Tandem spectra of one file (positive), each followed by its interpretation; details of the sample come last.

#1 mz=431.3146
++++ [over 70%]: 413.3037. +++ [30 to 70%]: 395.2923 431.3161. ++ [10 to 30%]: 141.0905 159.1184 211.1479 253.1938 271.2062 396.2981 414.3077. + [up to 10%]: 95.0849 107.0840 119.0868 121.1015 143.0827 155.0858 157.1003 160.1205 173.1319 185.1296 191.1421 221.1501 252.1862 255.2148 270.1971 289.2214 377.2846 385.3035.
Composition C27H43O4+; not identified further. Likely class: Steroids and steroid derivatives. Confidence 0.98. Elutes at 4.4 min.
Peak assignments: m/z 431.3161 precursor; m/z 413.3037 C27H41O3+ loss of H2O; m/z 395.2923 C27H39O2+ loss of 2 H2O; m/z 377.2846 C27H37O+ loss of 3 H2O; m/z 253.1938 C19H25+; m/z 211.1479 C16H19+; m/z 191.1421 C13H19O+; m/z 173.1319 C13H17+; m/z 157.1003 C12H13+; m/z 155.0858 C12H11+; m/z 141.0905 C8H13O2+; m/z 121.1015 C9H13+; m/z 95.0849 C7H11+

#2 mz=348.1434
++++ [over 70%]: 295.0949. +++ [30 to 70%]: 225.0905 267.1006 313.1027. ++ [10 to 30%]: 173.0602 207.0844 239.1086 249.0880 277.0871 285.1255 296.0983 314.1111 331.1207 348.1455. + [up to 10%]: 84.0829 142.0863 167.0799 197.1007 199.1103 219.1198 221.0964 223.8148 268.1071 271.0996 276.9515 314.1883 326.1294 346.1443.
Composition C18H22NO6+; not identified further. Confidence 0.98. Elutes at 3.4 min.
Peak assignments: m/z 348.1455 precursor; m/z 295.0949 C18H15O4+ loss of 2 H2O + NH3; m/z 267.1006 C17H15O3+ loss of CH7NO3; m/z 225.0905 C15H13O2+; m/z 221.0964 C16H13O+; m/z 199.1103 C14H15O+; m/z 173.0602 C11H9O2+

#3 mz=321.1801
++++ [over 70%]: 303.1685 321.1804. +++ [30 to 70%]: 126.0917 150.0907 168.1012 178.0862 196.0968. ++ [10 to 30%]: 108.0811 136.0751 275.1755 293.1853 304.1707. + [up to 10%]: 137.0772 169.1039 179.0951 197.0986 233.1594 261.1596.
Ion C17H25N2O4+, likely [M+H]+ of C17H24N2O4; structure open. Confidence 0.90. Elutes at 3.7 min.
Peak assignments: m/z 321.1804 precursor; m/z 303.1685 C17H23N2O3+ loss of H2O; m/z 293.1853 C16H25N2O3+ loss of CO; m/z 275.1755 C16H23N2O2+ loss of CH2O2; m/z 261.1596 C15H21N2O2+ loss of C2H4O2; m/z 196.0968 C10H14NO3+; m/z 178.0862 C10H12NO2+; m/z 168.1012 C9H14NO2+; m/z 150.0907 C9H12NO+; m/z 136.0751 C8H10NO+; m/z 126.0917 C7H12NO+; m/z 108.0811 C7H10N+

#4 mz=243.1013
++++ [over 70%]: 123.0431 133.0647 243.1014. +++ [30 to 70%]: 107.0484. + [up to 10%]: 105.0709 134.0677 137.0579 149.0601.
Neutral formula C15H14O3 ([M+H]+); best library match Equol, SMILES c12ccc(O)cc1OCC(c1ccc(O)cc1)C2. Compound class: Isoflavonoids. Elutes at 4.3 min.
Peak assignments: m/z 243.1014 precursor; m/z 149.0601 C9H9O2+ (piece *C1COc2cc(O)ccc2C1); m/z 133.0647 C9H9O+; m/z 123.0431 C7H7O2+; m/z 107.0484 C7H7O+ hydroxybenzyl

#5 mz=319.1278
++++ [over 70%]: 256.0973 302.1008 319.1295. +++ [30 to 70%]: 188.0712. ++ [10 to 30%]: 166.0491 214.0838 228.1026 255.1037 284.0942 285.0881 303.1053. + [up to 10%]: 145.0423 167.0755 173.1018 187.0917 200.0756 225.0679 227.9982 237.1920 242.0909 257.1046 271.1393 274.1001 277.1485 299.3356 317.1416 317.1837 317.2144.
Not annotated. Elutes at 3.5 min.

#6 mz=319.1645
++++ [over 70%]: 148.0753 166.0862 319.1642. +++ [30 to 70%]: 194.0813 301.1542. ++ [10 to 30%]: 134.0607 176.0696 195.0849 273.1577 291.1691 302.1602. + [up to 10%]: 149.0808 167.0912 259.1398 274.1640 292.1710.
Ion C17H23N2O4+, likely [M+H]+ of C17H22N2O4; structure open. Confidence 0.96. Elutes at 3.5 min.
Peak assignments: m/z 319.1642 precursor; m/z 301.1542 C17H21N2O3+ loss of H2O; m/z 291.1691 C16H23N2O3+ loss of CO; m/z 273.1577 C16H21N2O2+ loss of CH2O2; m/z 194.0813 C10H12NO3+; m/z 176.0696 C10H10NO2+; m/z 166.0862 C9H12NO2+; m/z 148.0753 C9H10NO+

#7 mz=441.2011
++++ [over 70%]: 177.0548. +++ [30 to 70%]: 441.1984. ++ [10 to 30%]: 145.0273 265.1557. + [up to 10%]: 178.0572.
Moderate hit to Diferuloyl putrescine, COc1cc(C=CC(=O)NCCCCNC(=O)C=Cc2ccc(O)c(OC)c2)ccc1O; C24H28N2O6 as [M+H]+. The formula is firmer than the structure. Elutes at 3.9 min.
Peak assignments: m/z 441.1984 precursor; m/z 177.0548 C10H9O3+; m/z 145.0273 C9H5O2+

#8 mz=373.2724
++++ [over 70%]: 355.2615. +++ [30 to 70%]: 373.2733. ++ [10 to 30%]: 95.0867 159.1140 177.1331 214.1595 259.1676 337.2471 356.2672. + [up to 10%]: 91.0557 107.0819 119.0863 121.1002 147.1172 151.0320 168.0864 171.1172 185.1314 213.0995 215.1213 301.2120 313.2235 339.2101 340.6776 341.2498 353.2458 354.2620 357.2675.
Composition C24H37O3+; not identified further. Confidence 0.98. Elutes at 4.4 min.
Peak assignments: m/z 373.2733 precursor; m/z 355.2615 C24H35O2+ loss of H2O; m/z 259.1676 C17H23O2+; m/z 185.1314 C14H17+; m/z 171.1172 C13H15+; m/z 147.1172 C11H15+; m/z 121.1002 C9H13+

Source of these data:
Sample origin: Mus musculus
Mass spectrometer: maXis
Sample: health: autism spectrum disorder model
Study: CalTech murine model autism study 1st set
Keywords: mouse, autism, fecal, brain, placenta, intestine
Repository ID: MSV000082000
